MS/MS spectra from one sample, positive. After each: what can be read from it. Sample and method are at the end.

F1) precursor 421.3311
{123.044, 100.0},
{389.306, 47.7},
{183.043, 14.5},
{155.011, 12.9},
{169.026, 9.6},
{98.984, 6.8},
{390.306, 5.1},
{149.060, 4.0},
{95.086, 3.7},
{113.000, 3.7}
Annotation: Ion C26H45O4+, likely [M+H]+ of C26H44O4; structure open. Observed at 499 s.
Peak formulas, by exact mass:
- m/z 389.306 C25H41O3+ (loss of CH4O)
- m/z 123.044 C7H7O2+

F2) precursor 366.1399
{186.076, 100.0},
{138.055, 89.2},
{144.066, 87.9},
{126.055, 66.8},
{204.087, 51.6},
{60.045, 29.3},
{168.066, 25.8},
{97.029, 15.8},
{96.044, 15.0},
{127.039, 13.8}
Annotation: Composition C14H24NO10+; not identified further. Class: Organooxygen compounds. Observed at 499 s.
Peak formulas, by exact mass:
- m/z 204.087 C8H14NO5+ (loss of C6H10O5)
- m/z 186.076 C8H12NO4+ (loss of C6H12O6)
- m/z 168.066 C8H10NO3+ (loss of C6H14O7)
- m/z 144.066 C6H10NO3+
- m/z 138.055 C7H8NO2+
- m/z 127.039 C6H7O3+
- m/z 126.055 C6H8NO2+
- m/z 97.029 C5H5O2+
- m/z 96.044 C5H6NO+
- m/z 60.045 C2H6NO+

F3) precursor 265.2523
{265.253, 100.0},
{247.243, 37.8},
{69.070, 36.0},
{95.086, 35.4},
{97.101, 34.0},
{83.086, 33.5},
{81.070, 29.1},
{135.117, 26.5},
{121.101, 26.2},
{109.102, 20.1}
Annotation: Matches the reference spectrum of FA 18:1: C18H34O2, ion [M+H-H2O]+. (fatty acid). Observed at 502 s.
Peak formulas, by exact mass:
- m/z 265.253 precursor
- m/z 247.243 C18H31+ (loss of H2O)
- m/z 135.117 C10H15+ (loss of C8H18O)
- m/z 121.101 C9H13+ (loss of C9H20O)
- m/z 109.102 C8H13+ (loss of C10H20O)
- m/z 97.101 C7H13+ (loss of C11H20O)
- m/z 95.086 C7H11+ (loss of C11H22O)
- m/z 83.086 C6H11+ (loss of C12H22O)
- m/z 81.070 C6H9+ (loss of C12H24O)
- m/z 69.070 C5H9+ (loss of C13H24O)

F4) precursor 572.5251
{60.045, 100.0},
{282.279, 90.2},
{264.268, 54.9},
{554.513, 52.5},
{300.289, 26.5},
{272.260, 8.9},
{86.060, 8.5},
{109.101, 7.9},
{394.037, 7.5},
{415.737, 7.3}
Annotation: Ion C34H70NO5+, likely [M+H]+ of C34H69NO5; structure open. Class: Sphingolipids. Observed at 503 s.
Peak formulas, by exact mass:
- m/z 554.513 C34H68NO4+ (loss of H2O)
- m/z 300.289 C18H38NO2+
- m/z 282.279 C18H36NO+
- m/z 272.260 C16H34NO2+
- m/z 264.268 C18H34N+
- m/z 109.101 C8H13+
- m/z 86.060 C4H8NO+
- m/z 60.045 C2H6NO+

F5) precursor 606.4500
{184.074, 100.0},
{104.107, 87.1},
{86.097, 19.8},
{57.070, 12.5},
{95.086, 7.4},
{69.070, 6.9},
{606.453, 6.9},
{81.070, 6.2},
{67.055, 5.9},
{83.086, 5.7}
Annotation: Level 3: LPC 24:1 | C32H64NO7P | [M+H]+. Observed at 504 s.
Peak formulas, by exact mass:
- m/z 606.453 precursor
- m/z 184.074 C5H15NO4P+
- m/z 104.107 C5H14NO+
- m/z 95.086 C7H11+
- m/z 86.097 C5H12N+
- m/z 83.086 C6H11+
- m/z 81.070 C6H9+
- m/z 69.070 C5H9+
- m/z 67.055 C5H7+
- m/z 57.070 C4H9+

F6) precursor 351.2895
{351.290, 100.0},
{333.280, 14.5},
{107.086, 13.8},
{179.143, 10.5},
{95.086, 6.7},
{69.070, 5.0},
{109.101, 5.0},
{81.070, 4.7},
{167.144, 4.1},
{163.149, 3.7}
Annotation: Composition C22H39O3+; not identified further. Observed at 511 s.
Peak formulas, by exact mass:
- m/z 351.290 precursor
- m/z 333.280 C22H37O2+ (loss of H2O)
- m/z 179.143 C12H19O+ (loss of C10H20O2)
- m/z 167.144 C11H19O+ (loss of C11H20O2)
- m/z 163.149 C12H19+ (loss of C10H20O3)
- m/z 109.101 C8H13+
- m/z 107.086 C8H11+
- m/z 95.086 C7H11+
- m/z 81.070 C6H9+
- m/z 69.070 C5H9+

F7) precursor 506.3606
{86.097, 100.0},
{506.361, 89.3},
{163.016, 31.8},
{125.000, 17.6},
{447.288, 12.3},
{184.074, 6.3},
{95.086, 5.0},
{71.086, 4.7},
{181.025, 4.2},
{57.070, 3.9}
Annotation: Composition C26H53NO6P+; not identified further. Class: Glycerophospholipids. Observed at 515 s.
Peak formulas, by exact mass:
- m/z 506.361 precursor
- m/z 447.288 C23H44O6P+ (loss of C3H9N)
- m/z 184.074 C5H15NO4P+
- m/z 163.016 C5H8O4P+
- m/z 125.000 C2H6O4P+
- m/z 95.086 C7H11+
- m/z 86.097 C5H12N+
- m/z 71.086 C5H11+

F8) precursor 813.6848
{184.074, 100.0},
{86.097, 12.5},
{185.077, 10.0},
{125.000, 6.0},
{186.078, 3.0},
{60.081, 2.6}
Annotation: Lipid: SM 42:2;O2 (C47H93N2O6P, [M+H]+). Observed at 515 s.
Peak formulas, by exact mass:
- m/z 184.074 C5H15NO4P+
- m/z 125.000 C2H6O4P+
- m/z 86.097 C5H12N+

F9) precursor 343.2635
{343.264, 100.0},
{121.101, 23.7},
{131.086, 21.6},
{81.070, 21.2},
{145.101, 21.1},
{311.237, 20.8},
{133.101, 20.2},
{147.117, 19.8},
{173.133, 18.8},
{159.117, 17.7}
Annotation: Composition C23H35O2+; not identified further. Class: Fatty Acyls. Observed at 515 s.
Peak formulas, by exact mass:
- m/z 343.264 precursor
- m/z 311.237 C22H31O+ (loss of CH4O)
- m/z 173.133 C13H17+ (loss of C10H18O2)
- m/z 159.117 C12H15+ (loss of C11H20O2)
- m/z 147.117 C11H15+ (loss of C12H20O2)
- m/z 145.101 C11H13+ (loss of C12H22O2)
- m/z 133.101 C10H13+
- m/z 131.086 C10H11+
- m/z 121.101 C9H13+
- m/z 81.070 C6H9+

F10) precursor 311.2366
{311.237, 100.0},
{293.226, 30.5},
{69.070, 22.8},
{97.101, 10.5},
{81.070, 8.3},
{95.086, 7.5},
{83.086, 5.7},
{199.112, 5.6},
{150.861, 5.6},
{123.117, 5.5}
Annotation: Composition C22H31O+; not identified further. Observed at 516 s.
Peak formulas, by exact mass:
- m/z 311.237 precursor
- m/z 293.226 C22H29+ (loss of H2O)
- m/z 199.112 C14H15O+ (loss of C8H16)
- m/z 123.117 C9H15+ (loss of C13H16O)
- m/z 97.101 C7H13+
- m/z 95.086 C7H11+
- m/z 83.086 C6H11+
- m/z 81.070 C6H9+
- m/z 69.070 C5H9+

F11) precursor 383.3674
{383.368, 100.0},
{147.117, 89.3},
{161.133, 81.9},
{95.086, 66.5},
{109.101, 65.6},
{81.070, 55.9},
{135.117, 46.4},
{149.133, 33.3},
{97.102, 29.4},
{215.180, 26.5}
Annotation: Composition C28H47+; not identified further. Class: Steroids and steroid derivatives. Observed at 519 s.
Peak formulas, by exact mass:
- m/z 383.368 precursor
- m/z 215.180 C16H23+ (loss of C12H24)
- m/z 161.133 C12H17+
- m/z 149.133 C11H17+
- m/z 147.117 C11H15+
- m/z 135.117 C10H15+
- m/z 109.101 C8H13+
- m/z 97.102 C7H13+
- m/z 95.086 C7H11+
- m/z 81.070 C6H9+
Candidates, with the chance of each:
- Campesterol, CC(C)C(C)CCC(C)C1CCC2C3CC=C4CC(O)CCC4(C)C3CCC12C as [M+H-H2O]+: 0.26
- 6alpha-hydroxycampestanol, CC(C)C(C)CCC(C)C1CCC2C3CC(O)C4CC(O)CCC4(C)C3CCC12C as [M+H-2H2O]+: 0.04
- other: 0.70

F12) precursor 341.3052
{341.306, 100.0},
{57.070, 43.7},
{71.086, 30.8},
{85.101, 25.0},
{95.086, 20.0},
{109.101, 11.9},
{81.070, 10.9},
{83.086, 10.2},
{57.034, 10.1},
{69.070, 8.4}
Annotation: Composition C21H41O3+; not identified further. Class: Glycerolipids. Observed at 523 s.
Peak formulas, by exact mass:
- m/z 341.306 precursor
- m/z 109.101 C8H13+
- m/z 95.086 C7H11+
- m/z 85.101 C6H13+
- m/z 83.086 C6H11+
- m/z 81.070 C6H9+
- m/z 71.086 C5H11+
- m/z 69.070 C5H9+
- m/z 57.070 C4H9+
- m/z 57.034 C3H5O+

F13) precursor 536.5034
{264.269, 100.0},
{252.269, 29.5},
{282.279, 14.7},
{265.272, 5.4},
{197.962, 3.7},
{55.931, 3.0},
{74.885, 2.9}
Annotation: ceramide; Cer 18:1;O2/16:1; C34H65NO3; [M+H]+. Double-bond positions are not determined. Observed at 524 s.
Peak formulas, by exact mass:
- m/z 282.279 C18H36NO+
- m/z 264.269 C18H34N+
- m/z 252.269 C17H34N+

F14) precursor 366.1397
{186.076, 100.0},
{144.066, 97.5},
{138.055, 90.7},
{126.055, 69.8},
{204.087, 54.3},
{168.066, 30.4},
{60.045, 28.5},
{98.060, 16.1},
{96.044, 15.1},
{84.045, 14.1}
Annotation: Composition C14H24NO10+; not identified further. Class: Organooxygen compounds. Observed at 530 s.
Peak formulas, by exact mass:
- m/z 204.087 C8H14NO5+ (loss of C6H10O5)
- m/z 186.076 C8H12NO4+ (loss of C6H12O6)
- m/z 168.066 C8H10NO3+ (loss of C6H14O7)
- m/z 144.066 C6H10NO3+
- m/z 138.055 C7H8NO2+
- m/z 126.055 C6H8NO2+
- m/z 98.060 C5H8NO+
- m/z 96.044 C5H6NO+
- m/z 84.045 C4H6NO+
- m/z 60.045 C2H6NO+

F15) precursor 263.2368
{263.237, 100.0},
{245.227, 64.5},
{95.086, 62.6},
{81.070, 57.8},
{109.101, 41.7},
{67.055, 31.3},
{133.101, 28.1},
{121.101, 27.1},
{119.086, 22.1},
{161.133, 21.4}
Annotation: Composition C18H31O+; not identified further. Class: Fatty Acyls. Observed at 530 s.
Peak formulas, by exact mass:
- m/z 263.237 precursor
- m/z 245.227 C18H29+ (loss of H2O)
- m/z 161.133 C12H17+ (loss of C6H14O)
- m/z 133.101 C10H13+ (loss of C8H18O)
- m/z 121.101 C9H13+ (loss of C9H18O)
- m/z 119.086 C9H11+ (loss of C9H20O)
- m/z 109.101 C8H13+ (loss of C10H18O)
- m/z 95.086 C7H11+ (loss of C11H20O)
- m/z 81.070 C6H9+ (loss of C12H22O)
- m/z 67.055 C5H7+ (loss of C13H24O)

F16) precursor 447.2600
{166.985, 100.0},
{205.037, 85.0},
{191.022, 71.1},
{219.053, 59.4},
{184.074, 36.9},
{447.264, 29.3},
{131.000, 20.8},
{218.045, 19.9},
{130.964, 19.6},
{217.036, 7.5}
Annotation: No confident match or formula. Observed at 531 s.

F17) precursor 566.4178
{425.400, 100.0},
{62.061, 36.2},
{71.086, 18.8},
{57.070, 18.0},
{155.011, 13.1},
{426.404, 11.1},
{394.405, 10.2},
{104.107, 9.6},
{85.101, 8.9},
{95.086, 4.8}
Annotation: Lipid: LPE 24:0 (C29H60NO7P, [M+H]+). Observed at 531 s.
Peak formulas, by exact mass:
- m/z 425.400 C27H53O3+ (loss of C2H8NO4P)
- m/z 394.405 C26H52NO+ (loss of C3H9O6P)
- m/z 155.011 C3H8O5P+
- m/z 95.086 C7H11+
- m/z 85.101 C6H13+
- m/z 71.086 C5H11+
- m/z 62.061 C2H8NO+
- m/z 57.070 C4H9+

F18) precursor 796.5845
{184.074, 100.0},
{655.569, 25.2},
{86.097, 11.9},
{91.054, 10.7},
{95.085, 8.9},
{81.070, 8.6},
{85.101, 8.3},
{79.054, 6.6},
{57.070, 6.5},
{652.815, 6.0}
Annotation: Composition C45H83NO8P+; not identified further. Class: Glycerophospholipids. Observed at 532 s.
Peak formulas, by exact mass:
- m/z 655.569 C43H75O4+ (loss of C2H8NO4P)
- m/z 184.074 C5H15NO4P+
- m/z 95.085 C7H11+
- m/z 91.054 C7H7+
- m/z 86.097 C5H12N+
- m/z 85.101 C6H13+
- m/z 81.070 C6H9+
- m/z 79.054 C6H7+
- m/z 57.070 C4H9+

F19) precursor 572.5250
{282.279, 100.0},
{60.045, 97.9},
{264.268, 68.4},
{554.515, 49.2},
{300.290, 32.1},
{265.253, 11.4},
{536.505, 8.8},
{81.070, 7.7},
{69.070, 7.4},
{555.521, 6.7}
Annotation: Ion C34H70NO5+, likely [M+H]+ of C34H69NO5; structure open. Class: Sphingolipids. Observed at 534 s.
Peak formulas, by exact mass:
- m/z 554.515 C34H68NO4+ (loss of H2O)
- m/z 536.505 C34H66NO3+ (loss of 2 H2O)
- m/z 300.290 C18H38NO2+
- m/z 282.279 C18H36NO+
- m/z 265.253 C18H33O+
- m/z 264.268 C18H34N+
- m/z 81.070 C6H9+
- m/z 69.070 C5H9+
- m/z 60.045 C2H6NO+

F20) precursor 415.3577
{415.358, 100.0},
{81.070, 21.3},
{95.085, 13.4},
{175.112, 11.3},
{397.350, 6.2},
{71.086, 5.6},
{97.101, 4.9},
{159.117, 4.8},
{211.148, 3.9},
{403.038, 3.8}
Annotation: Composition C28H47O2+; not identified further. Class: Steroids and steroid derivatives. Observed at 538 s.
Peak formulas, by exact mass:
- m/z 415.358 precursor
- m/z 211.148 C16H19+
- m/z 175.112 C12H15O+
- m/z 159.117 C12H15+
- m/z 97.101 C7H13+
- m/z 95.085 C7H11+
- m/z 81.070 C6H9+
- m/z 71.086 C5H11+

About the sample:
Species: Mus musculus
MS platform: Q Exactive
Study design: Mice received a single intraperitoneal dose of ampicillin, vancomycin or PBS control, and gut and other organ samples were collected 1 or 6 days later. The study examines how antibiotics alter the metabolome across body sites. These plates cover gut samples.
Extract: methanol-water (1:1)
Method: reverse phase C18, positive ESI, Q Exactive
Study: ABX 3D Mouse Plates 1-16
Accession: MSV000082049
